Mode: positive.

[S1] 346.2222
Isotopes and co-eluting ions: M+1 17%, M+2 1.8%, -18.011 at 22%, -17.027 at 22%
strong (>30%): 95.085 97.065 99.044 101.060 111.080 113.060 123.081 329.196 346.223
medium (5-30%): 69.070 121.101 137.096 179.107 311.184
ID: C17H32NO6+; most likely C17H28O6 as [M+NH4]+. No structure assigned. Confidence 0.84. It comes off at 1.9 min. CE 32.
Fragment ions: 69.070: C5H9+ | 95.085: C7H11+ | 97.065: C6H9O+ | 99.044: C5H7O2+ | 101.060: C5H9O2+ | 111.080: C7H11O+ | 113.060: C6H9O2+ | 137.096: C9H13O+ | 179.107: C11H15O2+ | 311.184: C17H27O5+ (H2O + NH3 lost) | 329.196: C17H29O6+ (NH3 lost) | 346.223: precursor

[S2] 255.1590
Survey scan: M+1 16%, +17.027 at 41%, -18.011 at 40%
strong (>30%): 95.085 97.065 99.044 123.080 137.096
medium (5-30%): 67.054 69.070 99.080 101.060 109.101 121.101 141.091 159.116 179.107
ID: Composition C14H23O4+; not identified further. Confidence 0.99. It comes off at 1.9 min. CE 32.
Fragment ions: 67.054: C5H7+ | 69.070: C5H9+ | 95.085: C7H11+ | 97.065: C6H9O+ | 99.044: C5H7O2+ | 99.080: C6H11O+ | 101.060: C5H9O2+ | 109.101: C8H13+ | 137.096: C9H13O+ | 141.091: C8H13O2+ | 159.116: C12H15+ (C2H8O4 lost) | 179.107: C11H15O2+ (C3H8O2 lost)

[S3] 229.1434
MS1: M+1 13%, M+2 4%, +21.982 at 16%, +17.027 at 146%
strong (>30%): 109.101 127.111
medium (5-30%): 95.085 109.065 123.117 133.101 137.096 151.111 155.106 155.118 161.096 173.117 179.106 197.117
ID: C12H21O4+; most likely C12H20O4 as [M+H]+. No structure assigned. Class: Keto acids and derivatives. Confidence 0.98. It comes off at 1.9 min. CE 32.
Fragment ions: 95.085: C7H11+ | 109.065: C7H9O+ | 109.101: C8H13+ | 127.111: C8H15O+ | 133.101: C10H13+ (C2H8O4 lost) | 137.096: C9H13O+ (C3H8O3 lost) | 151.111: C10H15O+ (C2H6O3 lost) | 155.106: C9H15O2+ (C3H6O2 lost) | 161.096: C11H13O+ (CH8O3 lost) | 173.117: C9H17O3+ (C3H4O lost) | 179.106: C11H15O2+ (CH6O2 lost) | 197.117: C11H17O3+ (CH4O lost)

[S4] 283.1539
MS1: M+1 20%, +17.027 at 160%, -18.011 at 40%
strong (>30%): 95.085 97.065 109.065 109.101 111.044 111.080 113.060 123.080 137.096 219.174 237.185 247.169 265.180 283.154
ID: Composition C15H23O5+; not identified further. Confidence 1.00. It comes off at 1.9 min. CE 32.
Fragment ions: 95.085: C7H11+ | 97.065: C6H9O+ | 109.065: C7H9O+ | 109.101: C8H13+ | 111.044: C6H7O2+ | 111.080: C7H11O+ | 113.060: C6H9O2+ | 137.096: C9H13O+ | 283.154: precursor
Possible structures for C15H22O5 [M+H]+ (probability): 0.19 artemisinin, CC1CCC2C(C)C(=O)OC3OC4(C)CCC1C32OO4 | 0.07 CC(C=CC1(O)C2(C)COC1(C)CC(O)C2)=CC(=O)O | 0.03 Merulin C, (rel)-, CC1(C)C=CC(=O)C2(C)OOC3CC12CCC3(O)CO | 0.71 not listed

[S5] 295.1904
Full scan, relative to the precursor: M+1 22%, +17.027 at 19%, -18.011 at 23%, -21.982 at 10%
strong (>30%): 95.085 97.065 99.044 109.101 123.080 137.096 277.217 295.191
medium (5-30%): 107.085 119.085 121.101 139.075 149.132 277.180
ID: Composition C17H27O4+; not identified further. Confidence 0.99. It comes off at 1.9 min. CE 32.
Fragment ions: 95.085: C7H11+ | 97.065: C6H9O+ | 99.044: C5H7O2+ | 107.085: C8H11+ | 109.101: C8H13+ | 119.085: C9H11+ | 137.096: C9H13O+ | 139.075: C8H11O2+ | 149.132: C11H17+ | 277.180: C17H25O3+ (H2O lost) | 295.191: precursor

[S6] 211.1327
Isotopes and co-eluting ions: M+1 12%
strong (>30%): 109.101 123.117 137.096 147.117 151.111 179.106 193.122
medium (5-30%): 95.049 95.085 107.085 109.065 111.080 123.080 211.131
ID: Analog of Methyl jasmonate (CCC=CCC1C(=O)CCC1CC(=O)OC); mass difference -14.0157, -CH2. So [M+H]+ of C12H18O3. The link is tentative. It comes off at 1.9 min. CE 32.
Fragment ions: 95.049: C6H7O+ | 95.085: C7H11+ | 107.085: C8H11+ | 109.065: C7H9O+ | 109.101: C8H13+ | 111.080: C7H11O+ | 137.096: C9H13O+ (C3H6O2 lost) | 147.117: C11H15+ (CH2O2 + H2O lost) | 151.111: C10H15O+ (C2H4O2 lost) | 179.106: C11H15O2+ (CH4O lost) | 193.122: C12H17O2+ (H2O lost) | 211.131: precursor

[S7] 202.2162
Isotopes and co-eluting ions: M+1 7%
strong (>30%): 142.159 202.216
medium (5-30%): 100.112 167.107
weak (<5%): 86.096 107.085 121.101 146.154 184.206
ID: C12H28NO+; most likely C12H27NO as [M+H]+. No structure assigned. Confidence 0.94. It comes off at 2.0 min. CE 32.
Fragment ions: 100.112: C6H14N+ | 142.159: C9H20N+ (C3H8O lost) | 184.206: C12H26N+ (H2O lost) | 202.216: precursor
Possible structures for C12H27NO [M+H]+ (probability): 0.16 4-(dibutylamino)butan-2-ol, CCCCN(CCCC)CCC(C)O (in silico) | 0.84 not listed

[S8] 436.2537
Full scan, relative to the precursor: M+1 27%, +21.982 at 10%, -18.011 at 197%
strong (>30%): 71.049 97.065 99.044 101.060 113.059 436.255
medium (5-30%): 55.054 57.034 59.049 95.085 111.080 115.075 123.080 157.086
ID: C20H38NO9+; most likely C20H34O9 as [M+NH4]+. No structure assigned. Confidence 0.94. It comes off at 2.0 min. CE 32.
Fragment ions: 55.054: C4H7+ | 57.034: C3H5O+ | 59.049: C3H7O+ | 71.049: C4H7O+ | 95.085: C7H11+ | 97.065: C6H9O+ | 99.044: C5H7O2+ | 101.060: C5H9O2+ | 111.080: C7H11O+ | 113.059: C6H9O2+ | 115.075: C6H11O2+ | 157.086: C8H13O3+ | 436.255: precursor

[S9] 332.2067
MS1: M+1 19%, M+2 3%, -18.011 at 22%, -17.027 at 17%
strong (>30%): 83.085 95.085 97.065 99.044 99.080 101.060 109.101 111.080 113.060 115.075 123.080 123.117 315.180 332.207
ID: C16H30NO6+; most likely C16H26O6 as [M+NH4]+. No structure assigned. Confidence 0.90. It comes off at 2.0 min. CE 32.
Fragment ions: 83.085: C6H11+ | 95.085: C7H11+ | 97.065: C6H9O+ | 99.044: C5H7O2+ | 99.080: C6H11O+ | 101.060: C5H9O2+ | 109.101: C8H13+ | 111.080: C7H11O+ | 113.060: C6H9O2+ | 115.075: C6H11O2+ | 315.180: C16H27O6+ (NH3 lost) | 332.207: precursor

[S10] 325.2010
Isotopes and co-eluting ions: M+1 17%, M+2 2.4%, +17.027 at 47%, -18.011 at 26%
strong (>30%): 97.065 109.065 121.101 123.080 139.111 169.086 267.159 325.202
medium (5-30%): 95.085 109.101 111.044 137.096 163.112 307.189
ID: Composition C18H29O5+; not identified further. Confidence 0.99. It comes off at 2.0 min. CE 32.
Fragment ions: 95.085: C7H11+ | 97.065: C6H9O+ | 109.065: C7H9O+ | 109.101: C8H13+ | 111.044: C6H7O2+ | 137.096: C9H13O+ | 139.111: C9H15O+ | 163.112: C11H15O+ | 169.086: C9H13O3+ | 267.159: C15H23O4+ (C3H6O lost) | 307.189: C18H27O4+ (H2O lost) | 325.202: precursor

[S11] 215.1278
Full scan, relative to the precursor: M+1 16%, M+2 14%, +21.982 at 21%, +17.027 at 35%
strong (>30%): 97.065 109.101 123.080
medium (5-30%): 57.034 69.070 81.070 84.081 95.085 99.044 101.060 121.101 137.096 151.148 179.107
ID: C11H19O4+; most likely C11H18O4 as [M+H]+. No structure assigned. Confidence 0.94. It comes off at 2.0 min. CE 32.
Fragment ions: 57.034: C3H5O+ | 69.070: C5H9+ | 81.070: C6H9+ | 95.085: C7H11+ | 97.065: C6H9O+ | 99.044: C5H7O2+ | 101.060: C5H9O2+ | 109.101: C8H13+ | 137.096: C9H13O+ (C2H6O3 lost) | 179.107: C11H15O2+ (2 H2O lost)

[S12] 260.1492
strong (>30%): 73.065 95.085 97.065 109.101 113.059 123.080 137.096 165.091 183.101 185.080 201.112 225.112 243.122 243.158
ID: C12H22NO5+; most likely C12H18O5 as [M+NH4]+. No structure assigned. Confidence 0.94. It comes off at 2.0 min. CE 32.
Fragment ions: 73.065: C4H9O+ | 95.085: C7H11+ | 97.065: C6H9O+ | 109.101: C8H13+ | 113.059: C6H9O2+ | 137.096: C9H13O+ | 165.091: C10H13O2+ (C2H9NO3 lost) | 183.101: C10H15O3+ (C2H7NO2 lost) | 185.080: C9H13O4+ (C3H9NO lost) | 201.112: C10H17O4+ (C2H5NO lost) | 225.112: C12H17O4+ (H2O + NH3 lost) | 243.122: C12H19O5+ (NH3 lost)

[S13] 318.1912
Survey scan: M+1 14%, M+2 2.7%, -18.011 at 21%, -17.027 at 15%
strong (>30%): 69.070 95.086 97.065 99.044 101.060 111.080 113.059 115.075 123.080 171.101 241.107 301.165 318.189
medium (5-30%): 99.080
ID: Best ion formula, uncertain: C15H28NO6+. Confidence 0.78. It comes off at 2.0 min. CE 32.
Fragment ions: 69.070: C5H9+ | 95.086: C7H11+ | 97.065: C6H9O+ | 99.044: C5H7O2+ | 99.080: C6H11O+ | 101.060: C5H9O2+ | 111.080: C7H11O+ | 113.059: C6H9O2+ | 115.075: C6H11O2+ | 171.101: C9H15O3+ | 241.107: C12H17O5+ (C3H11NO lost) | 301.165: C15H25O6+ (NH3 lost) | 318.189: precursor

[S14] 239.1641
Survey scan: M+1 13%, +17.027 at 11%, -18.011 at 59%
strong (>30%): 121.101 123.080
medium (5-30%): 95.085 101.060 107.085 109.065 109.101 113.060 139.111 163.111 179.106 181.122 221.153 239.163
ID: Composition C14H23O3+; not identified further. Confidence 1.00. It comes off at 2.0 min. CE 32.
Fragment ions: 95.085: C7H11+ | 101.060: C5H9O2+ | 107.085: C8H11+ | 109.065: C7H9O+ | 109.101: C8H13+ | 113.060: C6H9O2+ | 139.111: C9H15O+ | 163.111: C11H15O+ (C3H8O2 lost) | 179.106: C11H15O2+ (C3H8O lost) | 181.122: C11H17O2+ (C3H6O lost) | 221.153: C14H21O2+ (H2O lost) | 239.163: precursor

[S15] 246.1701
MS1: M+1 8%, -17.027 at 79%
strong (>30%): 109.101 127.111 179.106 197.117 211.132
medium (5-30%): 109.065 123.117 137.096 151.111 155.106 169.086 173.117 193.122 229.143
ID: Composition C12H24NO4+; not identified further. Class: Keto acids and derivatives. Confidence 1.00. It comes off at 2.0 min. CE 32.
Fragment ions: 109.065: C7H9O+ | 109.101: C8H13+ | 127.111: C8H15O+ | 137.096: C9H13O+ | 151.111: C10H15O+ (C2H9NO3 lost) | 155.106: C9H15O2+ (C3H9NO2 lost) | 169.086: C9H13O3+ (C3H11NO lost) | 173.117: C9H17O3+ (C3H7NO lost) | 179.106: C11H15O2+ (CH9NO2 lost) | 193.122: C12H17O2+ (2 H2O + NH3 lost) | 197.117: C11H17O3+ (CH7NO lost) | 211.132: C12H19O3+ (H2O + NH3 lost) | 229.143: C12H21O4+ (NH3 lost)

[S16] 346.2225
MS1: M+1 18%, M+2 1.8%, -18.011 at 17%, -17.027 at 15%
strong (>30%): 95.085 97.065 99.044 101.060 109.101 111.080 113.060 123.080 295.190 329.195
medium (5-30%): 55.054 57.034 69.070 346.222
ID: C17H32NO6+; most likely C17H28O6 as [M+NH4]+. No structure assigned. Confidence 0.96. It comes off at 2.0 min. CE 32.
Fragment ions: 55.054: C4H7+ | 57.034: C3H5O+ | 69.070: C5H9+ | 95.085: C7H11+ | 97.065: C6H9O+ | 99.044: C5H7O2+ | 101.060: C5H9O2+ | 109.101: C8H13+ | 111.080: C7H11O+ | 113.060: C6H9O2+ | 329.195: C17H29O6+ (NH3 lost) | 346.222: precursor

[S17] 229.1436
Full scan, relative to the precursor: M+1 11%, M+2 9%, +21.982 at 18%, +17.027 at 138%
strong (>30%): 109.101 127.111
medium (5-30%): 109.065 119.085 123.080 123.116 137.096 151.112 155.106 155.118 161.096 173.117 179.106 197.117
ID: Composition C12H21O4+; not identified further. Class: Keto acids and derivatives. Confidence 1.00. It comes off at 2.1 min. CE 32.
Fragment ions: 109.065: C7H9O+ | 109.101: C8H13+ | 119.085: C9H11+ | 127.111: C8H15O+ | 137.096: C9H13O+ (C3H8O3 lost) | 151.112: C10H15O+ (C2H6O3 lost) | 155.106: C9H15O2+ (C3H6O2 lost) | 161.096: C11H13O+ (CH8O3 lost) | 173.117: C9H17O3+ (C3H4O lost) | 179.106: C11H15O2+ (CH6O2 lost) | 197.117: C11H17O3+ (CH4O lost)

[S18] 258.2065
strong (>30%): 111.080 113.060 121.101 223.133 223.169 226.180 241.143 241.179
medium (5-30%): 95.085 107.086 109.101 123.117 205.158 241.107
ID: Composition C14H28NO3+; not identified further. Confidence 1.00. It comes off at 2.1 min. CE 32.
Fragment ions: 95.085: C7H11+ | 107.086: C8H11+ | 109.101: C8H13+ | 111.080: C7H11O+ | 113.060: C6H9O2+ | 205.158: C14H21O+ (2 H2O + NH3 lost) | 223.169: C14H23O2+ (H2O + NH3 lost) | 226.180: C13H24NO2+ (CH4O lost) | 241.179: C14H25O3+ (NH3 lost)

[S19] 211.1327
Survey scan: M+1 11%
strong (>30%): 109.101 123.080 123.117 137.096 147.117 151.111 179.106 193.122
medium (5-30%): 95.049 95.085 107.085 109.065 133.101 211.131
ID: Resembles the [M+H]+ spectrum of Methyl jasmonate (CCC=CCC1C(=O)CCC1CC(=O)OC, m/z 225.1485); the precursor differs by -CH2. Likely C12H18O3, observed as [M+H]+. The scaffold is a hypothesis. It comes off at 2.1 min. CE 32.
Fragment ions: 95.049: C6H7O+ | 95.085: C7H11+ | 107.085: C8H11+ | 109.065: C7H9O+ | 109.101: C8H13+ | 133.101: C10H13+ (C2H6O3 lost) | 137.096: C9H13O+ (C3H6O2 lost) | 147.117: C11H15+ (CH2O2 + H2O lost) | 151.111: C10H15O+ (C2H4O2 lost) | 179.106: C11H15O2+ (CH4O lost) | 193.122: C12H17O2+ (H2O lost) | 211.131: precursor

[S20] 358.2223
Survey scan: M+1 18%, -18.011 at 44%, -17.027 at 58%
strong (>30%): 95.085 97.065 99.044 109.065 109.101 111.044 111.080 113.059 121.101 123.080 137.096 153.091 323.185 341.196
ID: C18H32NO6+; most likely C18H28O6 as [M+NH4]+. No structure assigned. Confidence 0.86. It comes off at 2.1 min. CE 32.
Fragment ions: 95.085: C7H11+ | 97.065: C6H9O+ | 99.044: C5H7O2+ | 109.065: C7H9O+ | 109.101: C8H13+ | 111.044: C6H7O2+ | 111.080: C7H11O+ | 113.059: C6H9O2+ | 137.096: C9H13O+ | 153.091: C9H13O2+ | 323.185: C18H27O5+ (H2O + NH3 lost) | 341.196: C18H29O6+ (NH3 lost)

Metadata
Organism: Mus musculus
Mass spectrometer: Thermo Q Exactive HF hybrid Orbitrap
Medium: standard chow diet
Material: liver
Title: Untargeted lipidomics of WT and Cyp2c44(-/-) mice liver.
